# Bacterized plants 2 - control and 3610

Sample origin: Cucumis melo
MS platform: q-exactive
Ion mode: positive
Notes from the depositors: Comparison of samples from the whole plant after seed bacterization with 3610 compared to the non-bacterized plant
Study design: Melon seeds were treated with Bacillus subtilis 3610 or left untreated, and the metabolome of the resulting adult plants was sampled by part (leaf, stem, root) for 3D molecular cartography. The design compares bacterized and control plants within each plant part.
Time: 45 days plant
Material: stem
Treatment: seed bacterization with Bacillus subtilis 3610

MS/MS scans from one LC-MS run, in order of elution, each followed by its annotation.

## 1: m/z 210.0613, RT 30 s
111.0077 6 C5H3O3+ loss of CH9NO4
129.0183 100 C5H5O4+ loss of CH7NO3
139.0026 24
139.1231 9
147.0289 43 C5H7O5+ loss of CH5NO2
157.0134 45 C6H5O5+ loss of 2 H2O + NH3
164.1067 3
175.0240 14 C6H7O6+ loss of H2O + NH3
192.1020 2
193.0347 3 C6H9O7+ loss of NH3
Assignment: Level 2: Citric acid | C6H8O7 | [M+NH4]+ | O=C(O)CC(O)(CC(=O)O)C(=O)O. Compound class: Carboxylic acids and derivatives.

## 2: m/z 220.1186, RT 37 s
85.0650 8 C5H9O+
90.0551 100 C3H8NO2+
95.0492 3 C6H7O+
98.0236 8 C4H4NO2+
103.0754 7 C5H11O2+ (*C(O)C(C)(C)CO)
116.0344 17 C4H6NO3+ (*C(=O)NCCC(=O)O)
124.0758 14 C7H10NO+ loss of C2H8O4
142.0863 10 C7H12NO2+ loss of C2H6O3
166.0859 3 C9H12NO2+ loss of 3 H2O
174.1124 5 C8H16NO3+ loss of CH2O2
184.0971 33 C9H14NO3+ loss of 2 H2O
202.1075 43 C9H16NO4+ loss of H2O
220.1178 45 C9H18NO5+ (precursor)
Assignment: Level 2: pantothenic acid | C9H17NO5 | [M+H]+ | CC(C)(CO)C(O)C(=O)NCCC(=O)O. Class: Organooxygen compounds.

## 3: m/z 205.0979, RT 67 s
118.0653 10 C8H8N+ loss of C3H5NO2
132.0809 4 C9H10N+ loss of C2H3NO2
144.0810 13 C10H10N+ loss of CH3NO2
146.0602 82 C9H8NO+ loss of C2H5NO
159.0919 9 C10H11N2+ loss of CH2O2
170.0602 4 C11H8NO+ loss of H2O + NH3
188.0708 100 C11H10NO2+ loss of NH3
Assignment: Level 2: Tryptophan | C11H12N2O2 | [M+H]+ | NC(Cc1c[nH]c2ccccc12)C(=O)O Ambiguous: O=C(O)CNCc1c[nH]c2ccccc12 fits too. (Organoheterocyclic compounds > Indoles and derivatives)

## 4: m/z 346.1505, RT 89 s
81.0336 3
85.0286 100 C4H5O2+
91.0390 6 C3H7O3+
97.0285 22 C5H5O2+
107.0492 84 C7H7O+
109.0285 3
127.0392 31 C6H7O3+
145.0497 43 C6H9O4+
149.0598 40 C9H9O2+
167.0703 10 C9H11O3+
180.0867 21 C6H14NO5+
215.0703 11 C13H11O3+
233.0804 10 C13H13O4+
346.1505 3 C15H24NO8+ (precursor)
Assignment: Ion formula C15H24NO8+; adduct and structure open. Likely class: Organooxygen compounds. (p = 1.00)

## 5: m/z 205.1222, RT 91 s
91.0543 6 C7H7+
93.0700 35 C7H9+
121.0649 100 C8H9O+ loss of C5H8O
148.1121 4
205.1221 15 C13H17O2+ (precursor)
Assignment: Ion formula C13H17O2+; adduct and structure open. (p = 1.00)

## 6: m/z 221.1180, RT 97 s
81.0701 49 C6H9+
90.9766 26
91.0545 17 C7H7+
93.0700 48 C7H9+
102.0913 17
107.0492 12 C7H7O+
119.0494 41 C8H7O+
133.1012 15 C10H13+ loss of C3H4O3
137.0599 100 C8H9O2+ loss of C5H8O
147.1170 30 C11H15+ loss of C2H2O3
175.1120 39 C12H15O+ loss of CH2O2
193.1223 29 C12H17O2+ loss of CO
203.1066 16 C13H15O2+ loss of H2O
221.1179 67 C13H17O3+ (precursor)
Assignment: Ion formula C13H17O3+; adduct and structure open. (p = 1.00)

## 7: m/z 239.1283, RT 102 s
81.0701 48 C6H9+
83.0494 23 C5H7O+
93.0700 38 C7H9+
97.0649 17 C6H9O+
109.0649 27 C7H9O+
137.0598 62 C8H9O2+
173.0964 18 C12H13O+ loss of CH6O3
175.1119 20 C12H15O+ loss of CH2O2 + H2O
179.1070 17 C11H15O2+ loss of C2H4O2
191.1068 19 C12H15O2+ loss of CH4O2
193.1224 15 C12H17O2+ loss of CH2O2
203.1069 15 C13H15O2+ loss of 2 H2O
221.1176 27 C13H17O3+ loss of H2O
239.1281 100 C13H19O4+ (precursor)
Assignment: Ion formula C13H19O4+; adduct and structure open. (p = 1.00)

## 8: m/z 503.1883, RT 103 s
81.0337 13 C5H5O+
85.0288 13 C4H5O2+
97.0284 3
99.0447 2
127.0392 2
191.0810 3
207.0767 100 C10H11N2O3+
305.1129 2
323.1244 56 C15H19N2O6+
341.1349 81 C15H21N2O7+
Assignment: C21H31N2O12+; most likely C21H30N2O12 as [M+H]+. No structure assigned. (p = 0.94)

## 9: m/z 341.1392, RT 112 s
137.0598 100 C8H9O2+
187.0754 73 C12H11O2+
189.0914 34 C12H13O2+
217.0860 44 C13H13O3+
231.0805 15 C17H11O+
248.0832 16 C17H12O2+•
263.1074 26 C18H15O2+ loss of C2H6O3
270.0888 23 C16H14O4+•
271.0978 16 C16H15O4+ loss of C4H6O
279.1022 32 C18H15O3+ loss of C2H6O2
291.1016 53 C19H15O3+ loss of CH6O2
296.1042 17 C18H16O4+•
311.1280 20 C19H19O4+ loss of CH2O
323.1284 47 C20H19O4+ loss of H2O
Assignment: Ion formula C20H21O5+; adduct and structure open. (p = 1.00)

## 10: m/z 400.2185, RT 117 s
85.0286 100 C4H5O2+
91.0391 6 C3H7O3+
97.0285 63 C5H5O2+
99.0441 6 C5H7O2+
109.0287 8 C6H5O2+
115.0391 31 C5H7O3+
127.0391 47 C6H7O3+
133.0497 34 C5H9O4+
145.0497 81 C6H9O4+
163.0603 16 C6H11O5+
199.0603 5 C9H11O5+
223.0602 6
241.0712 8
259.0815 8
Assignment: C16H34NO10+; most likely C16H30O10 as [M+NH4]+. No structure assigned. Likely class: Fatty Acyls. (p = 1.00).
Structure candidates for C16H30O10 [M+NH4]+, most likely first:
CC(C)CCOC1OC(COC2OCC(O)C(O)C2O)C(O)C(O)C1O 13%
CCCCCOC1OC(COC2OCC(O)C(O)C2O)C(O)C(O)C1O (in silico) 7%
not listed 80%

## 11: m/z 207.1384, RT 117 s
93.0699 7 C7H9+
95.0857 100 C7H11+
107.0856 12 C8H11+
113.0598 7 C6H9O2+ loss of C7H10
119.0857 17 C9H11+ loss of C4H8O2
121.1014 11 C9H13+ loss of C4H6O2
123.0806 50 C8H11O+ loss of C5H8O
135.1170 9 C10H15+ loss of C3H4O2
147.1171 12 C11H15+ loss of C2H4O2
149.0963 36 C10H13O+ loss of C3H6O
161.1326 18 C12H17+ loss of CH2O2
165.1275 11 C11H17O+ loss of C2H2O
189.1276 14 C13H17O+ loss of H2O
207.1372 20 C13H19O2+ (precursor)
Assignment: Ion formula C13H19O2+; adduct and structure open. (p = 1.00).
Structure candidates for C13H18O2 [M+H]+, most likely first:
4-Oxo-b-ionone, CC(=O)C=CC1=C(C)C(=O)CCC1(C)C 8%
3,5,5-trimethyl-4-[(E)-3-oxobut-1-enyl]cyclohex-2-en-1-one, CC(=O)C=CC1C(C)=CC(=O)CC1(C)C 5%
not listed 87%

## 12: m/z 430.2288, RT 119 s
85.0286 66 C4H5O2+
87.0441 12 C4H7O2+
97.0286 75 C5H5O2+
109.0288 4 C6H5O2+
115.0392 65 C5H7O3+
119.1068 100 C6H15O2+
127.0392 31 C6H7O3+
133.0498 44 C5H9O4+
145.0497 49 C6H9O4+
223.0609 7 C11H11O5+
241.0704 7
259.0799 10
277.0940 4
295.1034 4
Assignment: Ion formula C17H36NO11+; adduct and structure open. Likely class: Fatty Acyls. (p = 1.00)

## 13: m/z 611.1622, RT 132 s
287.0554 7 C15H11O6+
299.0549 76 C16H11O6+
311.0548 7 C17H11O6+
325.0714 12 C18H13O6+
329.0657 100 C17H13O7+
339.0866 12 C19H15O6+
353.0662 52 C19H13O7+
365.0678 10
377.0661 9
383.0766 26 C20H15O8+
395.0766 23
413.0869 19 C21H17O9+
431.0971 22 C21H19O10+
449.1086 21 C21H21O11+
Assignment: Ion formula C27H31O16+; adduct and structure open. Likely class: Flavonoids. (p = 1.00)

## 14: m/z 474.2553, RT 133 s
83.0857 2
85.0286 8 C4H5O2+
87.0442 8 C4H7O2+
89.0599 24 C4H9O2+
97.0285 15 C5H5O2+
101.0962 10 C6H13O+
107.0705 30 C4H11O3+
115.0391 25 C5H7O3+
133.0499 14 C5H9O4+
163.1331 100 C8H19O3+
Assignment: C19H40NO12+; most likely C19H36O12 as [M+NH4]+. No structure assigned. Likely class: Organooxygen compounds. (p = 0.99)

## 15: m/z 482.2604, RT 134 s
79.0545 9 C6H7+
85.0287 31 C4H5O2+
87.0443 29 C4H7O2+
93.0700 68 C7H9+
95.0858 10 C7H11+
97.0286 46 C5H5O2+
107.0857 100 C8H11+
109.1012 9 C8H13+
115.0391 82 C5H7O3+
121.1014 10 C9H13+
133.0495 52 C5H9O4+
135.1169 92 C10H15+
145.0497 11 C6H9O4+
153.1275 15 C10H17O+
Assignment: C21H40NO11+; most likely C21H36O11 as [M+NH4]+. No structure assigned. Likely class: Prenol lipids. (p = 0.98)

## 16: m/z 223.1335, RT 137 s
87.0442 25 C4H7O2+
91.0544 5 C7H7+
93.0700 9 C7H9+
109.0649 33 C7H9O+
109.1014 5 C8H13+
121.0649 41 C8H9O+
121.1012 6 C9H13+
137.0962 100 C9H13O+ loss of C4H6O2
149.0599 7 C9H9O2+ loss of C4H10O
149.0963 7 C10H13O+ loss of C3H6O2
159.1172 5 C12H15+ loss of CH2O2 + H2O
163.1121 6 C11H15O+ loss of C2H4O2
177.1274 6 C12H17O+ loss of CH2O2
223.1353 11 C13H19O3+ (precursor)
Assignment: Ion formula C13H19O3+; adduct and structure open. (p = 1.00)

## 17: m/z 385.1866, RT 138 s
87.0442 16 C4H7O2+
93.0702 3
109.0649 17 C7H9O+
121.0649 24 C8H9O+
121.1011 4
137.0962 90 C9H13O+
149.0602 7 C9H9O2+
149.0965 5 C10H13O+
159.1169 5 C12H15+
163.0750 3
163.1121 7 C11H15O+
177.1275 9 C12H17O+
205.1225 6 C13H17O2+
223.1332 100 C13H19O3+
Assignment: C19H29O8+; most likely C19H28O8 as [M+H]+. No structure assigned. (p = 0.98).
Structure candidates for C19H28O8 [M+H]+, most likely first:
CC1=CC(=O)CC(C)(C)C1C=CC(=O)COC1OC(CO)C(O)C(O)C1O (in silico) 10%
Excoecarioside B, CC1C=CC2(O1)C(COC1OC(CO)C(O)C(O)C1O)=CC(=O)CC2(C)C 7%
not listed 83%

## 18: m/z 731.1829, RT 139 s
121.0285 85 C7H5O2+
139.0392 10 C7H7O3+
265.0700 13 C13H13O6+
299.0552 46 C16H11O6+
325.0708 11 C18H13O6+
329.0658 100 C17H13O7+
353.0656 36 C19H13O7+
365.0655 8 C20H13O7+
377.0664 6 C21H13O7+
383.0760 21 C20H15O8+
395.0763 14 C21H15O8+
413.0862 11 C21H17O9+
431.0981 22 C21H19O10+
449.1092 20 C21H21O11+
Assignment: C34H35O18+; most likely C34H34O18 as [M+H]+. No structure assigned. Likely class: Flavonoids. (p = 1.00)

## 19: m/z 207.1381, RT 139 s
76.0215 12
95.0491 16 C6H7O+
105.0697 16 C8H9+
123.0443 61 C7H7O2+ loss of C6H12
133.1017 100 C10H13+ loss of C3H6O2
147.1182 14
148.1125 15
161.1330 26 C12H17+ loss of CH2O2
207.1385 79 C13H19O2+ (precursor)
Assignment: C13H19O2+; most likely C13H18O2 as [M+H]+. No structure assigned. (p = 0.93).
Structure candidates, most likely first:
8-tricyclo[5.2.1.02,6]dec-3-enyl propanoate, CCC(=O)OC1CC2CC1C1CC=CC21 as [M+H]+ 20%
Methyl jasmonate, CCC=CCC1C(=O)CCC1CC(=O)OC as [M+H-H2O]+ 4%
not listed 76%

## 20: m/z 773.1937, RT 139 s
145.0286 6 C9H5O2+
163.0392 100 C9H7O3+
299.0550 28 C16H11O6+
307.0808 6 C15H15O7+
325.0660 5
329.0658 50 C17H13O7+
339.0869 4 C19H15O6+
353.0662 23 C19H13O7+
365.0675 4 C20H13O7+
383.0769 11 C20H15O8+
395.0765 8 C21H15O8+
413.0870 8 C21H17O9+
431.0978 13 C21H19O10+
449.1089 15 C21H21O11+
Assignment: C36H37O19+; most likely C36H36O19 as [M+H]+. No structure assigned. Likely class: Flavonoids. (p = 1.00).
Structure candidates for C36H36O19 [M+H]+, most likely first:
O=C(C=Cc1ccc(O)c(O)c1)OCC1OC(OC2C(c3c(O)cc4oc(-c5ccc(O)c(O)c5)cc(=O)c4c3O)OC(CO)C(O)C2O)C(O)C(O)C1O (in silico) 14%
O=C(C=Cc1ccc(O)c(O)c1)OCC1OC(Oc2cc3oc(-c4ccc(O)c(O)c4)cc(=O)c3c(O)c2C2OC(CO)C(O)C(O)C2O)C(O)C(O)C1O (in silico) 6%
not listed 80%

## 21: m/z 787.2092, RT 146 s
117.0336 3
145.0285 23 C9H5O2+
177.0548 100 C10H9O3+
287.0551 3
299.0549 19 C16H11O6+
321.0973 7 C16H17O7+
329.0658 34 C17H13O7+
353.0661 17 C19H13O7+
377.0655 3
383.0765 7 C20H15O8+
395.0766 6 C21H15O8+
413.0870 6 C21H17O9+
431.0978 8 C21H19O10+
449.1082 9 C21H21O11+
Assignment: COc1cc(C=CC(=O)OCC2OC(OC3C(c4c(O)cc5oc(-c6ccc(O)c(O)c6)cc(=O)c5c4O)OC(CO)C(O)C3O)C(O)C(O)C2O)ccc1O or a close isomer (C37H38O19, [M+H]+). Likely class: Flavonoids. (p = 0.99).
Structure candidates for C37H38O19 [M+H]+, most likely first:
COc1cc(C=CC(=O)OCC2OC(OC3C(c4c(O)cc5oc(-c6ccc(O)c(O)c6)cc(=O)c5c4O)OC(CO)C(O)C3O)C(O)C(O)C2O)ccc1O 19%
7-O-(6-feruoylglucosyl)isoorientin, COc1cc(C=CC(=O)OCC2OC(Oc3cc4oc(-c5ccc(O)c(O)c5)cc(=O)c4c(O)c3C3OC(CO)C(O)C(O)C3O)C(O)C(O)C2O)ccc1O 8%
not listed 73%

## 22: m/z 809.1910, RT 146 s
80.1026 5
177.0551 10 C10H9O3+
262.1941 5
285.9915 5
321.0381 18
415.7092 5
435.0682 6 C21H16NaO9+
453.0785 49 C21H18NaO10+
471.0888 17 C21H20NaO11+
611.9788 5
809.1904 100 C37H38NaO19+ (precursor)
Assignment: COc1cc(C=CC(=O)OCC2OC(OC3C(c4c(O)cc5oc(-c6ccc(O)c(O)c6)cc(=O)c5c4O)OC(CO)C(O)C3O)C(O)C(O)C2O)ccc1O or a close isomer (C37H38O19, [M+Na]+). Likely class: Flavonoids. (p = 0.93).
Structure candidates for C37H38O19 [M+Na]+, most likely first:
COc1cc(C=CC(=O)OCC2OC(OC3C(c4c(O)cc5oc(-c6ccc(O)c(O)c6)cc(=O)c5c4O)OC(CO)C(O)C3O)C(O)C(O)C2O)ccc1O 23%
not listed 77%

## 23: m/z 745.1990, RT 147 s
151.0391 100 C8H7O3+
169.0498 9 C8H9O4+
283.0600 39 C16H11O5+
295.0868 6
309.0746 6 C18H13O5+
313.0700 70 C17H13O6+
323.0897 7
337.0710 34 C19H13O6+
361.0722 7 C21H13O6+
367.0813 13 C20H15O7+
379.0804 10 C21H15O7+
397.0916 11 C21H17O8+
415.1023 13 C21H19O9+
433.1140 13 C21H21O10+
Assignment: C35H37O18+; most likely C35H36O18 as [M+H]+. No structure assigned. Likely class: Flavonoids. (p = 0.99).
Structure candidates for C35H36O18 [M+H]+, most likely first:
COc1cc(C(=O)OCC2OC(OC3C(c4c(O)cc5oc(-c6ccc(O)cc6)cc(=O)c5c4O)OC(CO)C(O)C3O)C(O)C(O)C2O)ccc1O (in silico) 10%
not listed 90%

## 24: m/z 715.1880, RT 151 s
121.0285 79 C7H5O2+
139.0390 12 C7H7O3+
265.0706 13 C13H13O6+
283.0594 50 C16H11O5+
309.0750 9 C18H13O5+
313.0704 100 C17H13O6+
337.0707 43 C19H13O6+
349.0704 7 C20H13O6+
361.0700 8 C21H13O6+
367.0816 20 C20H15O7+
379.0819 16 C21H15O7+
397.0919 17 C21H17O8+
415.1025 20 C21H19O9+
433.1130 19 C21H21O10+
Assignment: C34H35O17+; most likely C34H34O17 as [M+H]+. No structure assigned. Likely class: Flavonoids. (p = 0.99).
Structure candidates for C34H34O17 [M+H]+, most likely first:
O=C(OCC1OC(OC2C(c3c(O)cc4oc(-c5ccc(O)cc5)cc(=O)c4c3O)OC(CO)C(O)C2O)C(O)C(O)C1O)c1ccc(O)cc1 (in silico) 15%
O=C(OCC1OC(Oc2cc3oc(-c4ccc(O)cc4)cc(=O)c3c(O)c2C2OC(CO)C(O)C(O)C2O)C(O)C(O)C1O)c1ccc(O)cc1 (in silico) 6%
not listed 79%

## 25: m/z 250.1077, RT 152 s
84.0809 18 C5H10N+
121.0285 100 C7H5O2+
130.0863 59 C6H12NO2+
250.1075 4 C13H16NO4+ (precursor)
Assignment: C13H16NO4+; most likely C13H15NO4 as [M+H]+. No structure assigned. (p = 0.98).
Structure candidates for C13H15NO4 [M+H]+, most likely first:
1-(4-hydroxybenzoyl)piperidine-2-carboxylic acid, O=C(O)C1CCCCN1C(=O)c1ccc(O)cc1 12%
1-(4-hydroxybenzoyl)-2-methylpyrrolidine-2-carboxylic acid, CC1(C(=O)O)CCCN1C(=O)c1ccc(O)cc1 5%
not listed 83%

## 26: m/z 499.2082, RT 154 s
84.0811 24 C5H10N+
121.0286 100 C7H5O2+
130.0864 92 C6H12NO2+
250.1077 61 C13H16NO4+
Assignment: Ion formula C26H31N2O8+; adduct and structure open. (p = 0.96)

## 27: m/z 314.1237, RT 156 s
107.0492 100 C7H7O+
133.0649 98 C9H9O+
147.0803 9 C10H11O+
175.0756 45 C11H11O2+
193.0859 28 C11H13O3+
Assignment: Ion formula C14H20NO7+; adduct and structure open. (p = 0.94)

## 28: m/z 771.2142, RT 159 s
117.0335 4
145.0285 25 C9H5O2+
177.0548 100 C10H9O3+
283.0600 22 C16H11O5+
309.0751 4 C18H13O5+
313.0704 36 C17H13O6+
321.0974 6 C16H17O7+
337.0707 17 C19H13O6+
361.0713 4
367.0818 7 C20H15O7+
379.0816 6 C21H15O7+
397.0920 6 C21H17O8+
415.1027 8 C21H19O9+
433.1130 7 C21H21O10+
Assignment: Ion formula C37H39O18+; adduct and structure open. Likely class: Flavonoids. (p = 1.00)

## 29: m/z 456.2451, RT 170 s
85.0286 100 C4H5O2+
97.0286 100 C5H5O2+
99.1170 8 C7H15+
103.0388 7 C4H7O3+
109.0284 9 C6H5O2+
115.0391 61 C5H7O3+
127.0391 55 C6H7O3+
133.0495 63 C5H9O4+
145.0497 80 C6H9O4+
145.1220 9 C8H17O2+
163.0605 8 C6H11O5+
223.0607 7 C11H11O5+
241.0711 17 C11H13O6+
259.0803 8
Assignment: C19H38NO11+; most likely C19H34O11 as [M+NH4]+. No structure assigned. (p = 0.99)

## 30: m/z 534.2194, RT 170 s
105.0700 13 C8H9+
121.0650 34 C8H9O+
133.0647 22 C9H9O+
145.1012 29 C11H13+
159.0805 11 C11H11O+
159.1172 14 C12H15+
173.0964 98 C12H13O+
187.1118 43 C13H15O+
197.0967 19 C14H13O+
205.1229 23 C13H17O2+
215.1070 100 C14H15O2+
233.1175 67 C14H17O3+
337.1287 13 C17H21O7+
355.1404 11 C17H23O8+
Assignment: C23H36NO13+; most likely C23H32O13 as [M+NH4]+. No structure assigned. (p = 1.00)
